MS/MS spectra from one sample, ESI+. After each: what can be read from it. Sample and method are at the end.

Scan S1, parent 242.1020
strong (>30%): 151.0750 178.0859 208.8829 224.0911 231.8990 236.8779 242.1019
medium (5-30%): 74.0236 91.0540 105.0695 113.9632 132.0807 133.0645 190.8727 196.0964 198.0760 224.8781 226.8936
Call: C11H16NO5+; most likely C11H15NO5 as [M+H]+. No structure assigned. Confidence 0.97. Elutes at 126 s.

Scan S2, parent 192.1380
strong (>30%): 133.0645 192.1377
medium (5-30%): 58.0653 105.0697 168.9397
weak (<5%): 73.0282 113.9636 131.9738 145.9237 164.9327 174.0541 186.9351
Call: Main product ions: 133.0645 C9H9O+, 105.0697 C8H9+, 58.0653 C3H8N+. The ion is C12H18NO+. Confidence 0.91. Elutes at 177 s.
Structure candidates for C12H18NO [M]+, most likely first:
  (4-acetylphenyl)methyl-trimethylazanium, CC(=O)c1ccc(C[N+](C)(C)C)cc1: 0.30
  other: 0.70

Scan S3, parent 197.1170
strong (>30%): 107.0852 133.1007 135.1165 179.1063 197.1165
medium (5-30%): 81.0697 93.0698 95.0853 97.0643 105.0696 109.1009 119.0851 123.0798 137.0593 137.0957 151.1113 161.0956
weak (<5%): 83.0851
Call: Loliolide, C11H16O3, [M+H]+, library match (level 2). SMILES CC1(C)CC(O)CC2(C)OC(=O)C=C12. Elutes at 349 s.

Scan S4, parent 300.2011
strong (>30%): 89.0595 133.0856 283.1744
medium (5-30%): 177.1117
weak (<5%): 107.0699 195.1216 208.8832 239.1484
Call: Fragments: 133.0856 C6H13O3+, 89.0595 C4H9O2+. Hexaethylene glycol, OCCOCCOCCOCCOCCOCCO; C12H26O7, [M+NH4]+. No standard was run. Confidence 0.95. Elutes at 212 s.
Structure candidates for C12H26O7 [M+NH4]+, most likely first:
  Hexaethylene glycol, OCCOCCOCCOCCOCCOCCO: 0.95
  other: 0.05

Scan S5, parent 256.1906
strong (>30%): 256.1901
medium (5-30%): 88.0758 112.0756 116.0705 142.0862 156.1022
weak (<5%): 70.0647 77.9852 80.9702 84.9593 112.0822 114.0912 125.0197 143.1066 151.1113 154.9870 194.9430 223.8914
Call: The ion is C14H26NO3+. Confidence 0.98. Elutes at 289 s.

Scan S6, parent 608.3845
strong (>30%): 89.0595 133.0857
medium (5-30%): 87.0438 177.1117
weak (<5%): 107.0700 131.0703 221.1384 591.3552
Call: Level 3: C26H54O14 | [M+NH4]+ | HO-PEG13-OH or isomer | OCCOCCOCCOCCOCCOCCOCCOCCOCCOCCOCCOCCOCCO. Elutes at 294 s.

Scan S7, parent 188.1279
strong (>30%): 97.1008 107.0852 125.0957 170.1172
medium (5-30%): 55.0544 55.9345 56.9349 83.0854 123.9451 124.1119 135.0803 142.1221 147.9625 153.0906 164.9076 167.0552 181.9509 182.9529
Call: C9H18NO3+; most likely C9H17NO3 as [M+H]+. No structure assigned. Confidence 0.93. Elutes at 292 s.
Structure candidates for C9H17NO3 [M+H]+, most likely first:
  9-amino-9-oxononanoic acid, NC(=O)CCCCCCCC(=O)O: 0.52
  8-amino-7-oxononanoic acid, CC(N)C(=O)CCCCCC(=O)O: 0.07
  8-amino-2-methyl-8-oxooctanoic acid, CC(CCCCCC(N)=O)C(=O)O: 0.05
  other: 0.36

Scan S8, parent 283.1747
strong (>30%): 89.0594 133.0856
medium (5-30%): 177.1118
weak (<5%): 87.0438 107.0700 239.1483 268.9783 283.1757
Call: Neutral formula C12H26O7 ([M+H]+); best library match Hexaethylene glycol, SMILES OCCOCCOCCOCCOCCOCCO. Compound class: Organic oxygen compounds > Organooxygen compounds. Elutes at 218 s.

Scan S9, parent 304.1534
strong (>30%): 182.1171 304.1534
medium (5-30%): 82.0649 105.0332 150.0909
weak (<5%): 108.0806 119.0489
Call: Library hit: Cocaine; C17H21NO4; [M+H]+; COC(=O)C1C(OC(=O)c2ccccc2)CC2CCC1N2C. Elutes at 342 s.

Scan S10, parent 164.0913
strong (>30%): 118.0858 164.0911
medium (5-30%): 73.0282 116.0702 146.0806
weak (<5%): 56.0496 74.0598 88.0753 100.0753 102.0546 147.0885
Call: Main product ions: 118.0858 C5H12NO2+, 116.0702 C5H10NO2+, 73.0282 C3H5O2+. The ion is C6H14NO4+. Class: Carboxylic acids and derivatives. Confidence 1.00. Elutes at 74 s.
Structure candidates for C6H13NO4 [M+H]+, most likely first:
  Bicine, O=C(O)CN(CCO)CCO: 0.38
  CC[N+]([O-])(CCO)CC(=O)O (in silico): 0.08
  other: 0.54

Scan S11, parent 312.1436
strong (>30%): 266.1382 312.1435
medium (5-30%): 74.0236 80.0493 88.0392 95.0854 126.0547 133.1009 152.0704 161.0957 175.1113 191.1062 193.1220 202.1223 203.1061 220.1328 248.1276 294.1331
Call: Neutral formula C15H21NO6 ([M+H]+); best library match 3-Pyrrolidineacetic acid, 2-carboxy-4-[(1Z,3E,5R)-5-carboxy-1-methyl-1,3-hexadien-1-yl]-, (2S,3S,4S)-, SMILES CC(=CC=CC(C)C(=O)O)C1CNC(C(=O)O)C1CC(=O)O. Belongs to Organic acids and derivatives > Carboxylic acids and derivatives. Elutes at 246 s.

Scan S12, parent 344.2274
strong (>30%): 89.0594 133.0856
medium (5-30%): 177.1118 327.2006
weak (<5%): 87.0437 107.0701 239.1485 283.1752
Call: heptaethylene glycol, OCCOCCOCCOCCOCCOCCOCCO; C14H30O8, [M+NH4]+. No standard was run. Class: Organooxygen compounds. Confidence 0.96. Elutes at 234 s.
Structure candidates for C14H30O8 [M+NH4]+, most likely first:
  heptaethylene glycol, OCCOCCOCCOCCOCCOCCOCCO: 0.96
  other: 0.04

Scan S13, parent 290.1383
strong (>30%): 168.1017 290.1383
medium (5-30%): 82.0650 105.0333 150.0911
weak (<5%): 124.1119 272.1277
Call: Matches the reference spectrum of Benzoylecgonine. Formula C16H19NO4, ion [M+H]+, structure CN1C2CCC1C(C(=O)O)C(OC(=O)c1ccccc1)C2. Compound class: Benzene and substituted derivatives. Elutes at 286 s.

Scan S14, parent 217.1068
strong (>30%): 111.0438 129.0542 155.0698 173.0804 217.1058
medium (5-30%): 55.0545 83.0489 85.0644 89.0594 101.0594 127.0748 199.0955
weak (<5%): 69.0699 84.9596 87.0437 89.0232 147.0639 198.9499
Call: The ion is C10H17O5+. Confidence 0.99. Elutes at 330 s.

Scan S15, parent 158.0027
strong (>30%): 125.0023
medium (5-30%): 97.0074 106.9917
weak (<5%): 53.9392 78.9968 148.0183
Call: Not annotated. Elutes at 152 s.

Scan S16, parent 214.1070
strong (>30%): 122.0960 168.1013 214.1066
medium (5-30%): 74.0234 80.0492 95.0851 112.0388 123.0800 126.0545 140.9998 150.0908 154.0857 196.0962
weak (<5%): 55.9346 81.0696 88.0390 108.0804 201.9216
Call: Level 2: kainic acid | C10H15NO4 | [M+H]+ | C=C(C)C1CNC(C(=O)O)C1CC(=O)O. Elutes at 162 s.

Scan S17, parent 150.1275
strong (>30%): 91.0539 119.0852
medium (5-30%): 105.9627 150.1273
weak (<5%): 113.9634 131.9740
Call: The ion is C10H16N+. Class: Benzene and substituted derivatives. Confidence 1.00. Elutes at 253 s.

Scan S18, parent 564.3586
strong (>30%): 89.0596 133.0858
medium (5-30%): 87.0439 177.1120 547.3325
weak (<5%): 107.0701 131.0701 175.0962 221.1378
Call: Neutral formula C24H50O13 ([M+NH4]+); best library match dodecaethylene glycol, SMILES C(COCCOCCOCCOCCOCCOCCOCCO)OCCOCCOCCOCCO. Elutes at 287 s.

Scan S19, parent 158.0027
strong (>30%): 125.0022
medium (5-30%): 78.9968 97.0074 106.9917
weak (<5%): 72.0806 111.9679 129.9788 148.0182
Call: Not annotated. Elutes at 102 s.

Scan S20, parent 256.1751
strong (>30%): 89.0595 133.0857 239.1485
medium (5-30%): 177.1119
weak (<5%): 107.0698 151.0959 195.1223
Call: pentaethylene glycol, OCCOCCOCCOCCOCCO; C10H22O6, [M+NH4]+. No standard was run. Class: Organooxygen compounds. Confidence 0.91. Elutes at 191 s.
Structure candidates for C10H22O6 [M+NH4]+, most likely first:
  pentaethylene glycol, OCCOCCOCCOCCOCCO: 0.91
  other: 0.09

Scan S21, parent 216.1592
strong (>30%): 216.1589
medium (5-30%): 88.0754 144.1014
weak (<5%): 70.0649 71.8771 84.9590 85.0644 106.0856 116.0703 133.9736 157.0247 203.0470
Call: Peaks explained: 144.1014 C7H14NO2+, 116.0703 C5H10NO2+, 88.0754 C4H10NO+, 70.0649 C4H8N+. The ion is C11H22NO3+. Confidence 0.99. Elutes at 110 s.

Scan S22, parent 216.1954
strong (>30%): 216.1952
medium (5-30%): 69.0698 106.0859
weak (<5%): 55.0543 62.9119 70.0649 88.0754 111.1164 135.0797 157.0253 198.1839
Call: Assigned ions: 106.0859 C4H12NO2+, 69.0698 C5H9+. The ion is C12H26NO2+. Confidence 1.00. Elutes at 274 s.

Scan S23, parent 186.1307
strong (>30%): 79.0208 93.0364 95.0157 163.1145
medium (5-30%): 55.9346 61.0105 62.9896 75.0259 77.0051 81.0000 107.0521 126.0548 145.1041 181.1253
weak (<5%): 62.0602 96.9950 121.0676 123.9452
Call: Unassigned. Elutes at 331 s.

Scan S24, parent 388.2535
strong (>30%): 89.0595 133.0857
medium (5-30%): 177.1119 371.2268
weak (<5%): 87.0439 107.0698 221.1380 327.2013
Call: Octaethylene glycol, OCCOCCOCCOCCOCCOCCOCCOCCO; C16H34O9, [M+NH4]+. No standard was run. Class: Organooxygen compounds. Confidence 0.91. Elutes at 246 s.
Structure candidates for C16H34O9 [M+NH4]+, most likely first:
  Octaethylene glycol, OCCOCCOCCOCCOCCOCCOCCOCCO: 0.91
  other: 0.09

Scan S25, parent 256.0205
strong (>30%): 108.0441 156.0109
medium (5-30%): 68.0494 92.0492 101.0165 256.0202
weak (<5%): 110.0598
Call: Sulfathiazole, Nc1ccc(S(=O)(=O)Nc2nccs2)cc1; C9H9N3O2S2, [M+H]+. No standard was run. Class: Benzene and substituted derivatives. Confidence 0.97. Elutes at 256 s.
Structure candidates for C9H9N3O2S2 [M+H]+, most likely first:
  Sulfathiazole, Nc1ccc(S(=O)(=O)Nc2nccs2)cc1: 0.97
  other: 0.03

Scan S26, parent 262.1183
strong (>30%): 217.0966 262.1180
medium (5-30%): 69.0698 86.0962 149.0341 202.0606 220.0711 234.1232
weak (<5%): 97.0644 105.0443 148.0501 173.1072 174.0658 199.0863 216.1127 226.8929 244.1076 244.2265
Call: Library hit: Imazapyr; C13H15N3O3; [M+H]+; CC(C)C1(C)N=C(c2ncccc2C(=O)O)NC1=O. Isomers are not excluded. Elutes at 280 s.

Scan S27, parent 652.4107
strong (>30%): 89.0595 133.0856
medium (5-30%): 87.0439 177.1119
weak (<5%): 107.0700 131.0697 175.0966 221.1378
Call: Assigned ions: 177.1119 C8H17O4+, 133.0856 C6H13O3+, 89.0595 C4H9O2+. Level 3: C28H58O15 | [M+NH4]+ | HO-PEG14-OH or isomer | OCCOCCOCCOCCOCCOCCOCCOCCOCCOCCOCCOCCOCCOCCO. Elutes at 302 s.

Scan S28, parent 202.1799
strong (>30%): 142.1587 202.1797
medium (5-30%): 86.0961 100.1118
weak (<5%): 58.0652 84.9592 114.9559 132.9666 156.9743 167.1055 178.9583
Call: Assigned ions: 142.1587 C9H20N+, 100.1118 C6H14N+, 86.0961 C5H12N+. C11H24NO2+; most likely C11H23NO2 as [M+H]+. No structure assigned. Confidence 0.95. Elutes at 267 s.

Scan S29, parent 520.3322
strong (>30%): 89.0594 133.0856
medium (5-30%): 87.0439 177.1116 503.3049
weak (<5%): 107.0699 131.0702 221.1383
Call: Assigned ions: 177.1116 C8H17O4+, 133.0856 C6H13O3+, 89.0594 C4H9O2+, 87.0439 C4H7O2+. [M+NH4]+, C22H46O12, OCCOCCOCCOCCOCCOCCOCCOCCOCCOCCOCCO, undecaethylene glycol [level 2]. Compound class: Organic oxygen compounds > Organooxygen compounds. Elutes at 279 s.

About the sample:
Sample: run type: blank; method: laboratory 16
Study: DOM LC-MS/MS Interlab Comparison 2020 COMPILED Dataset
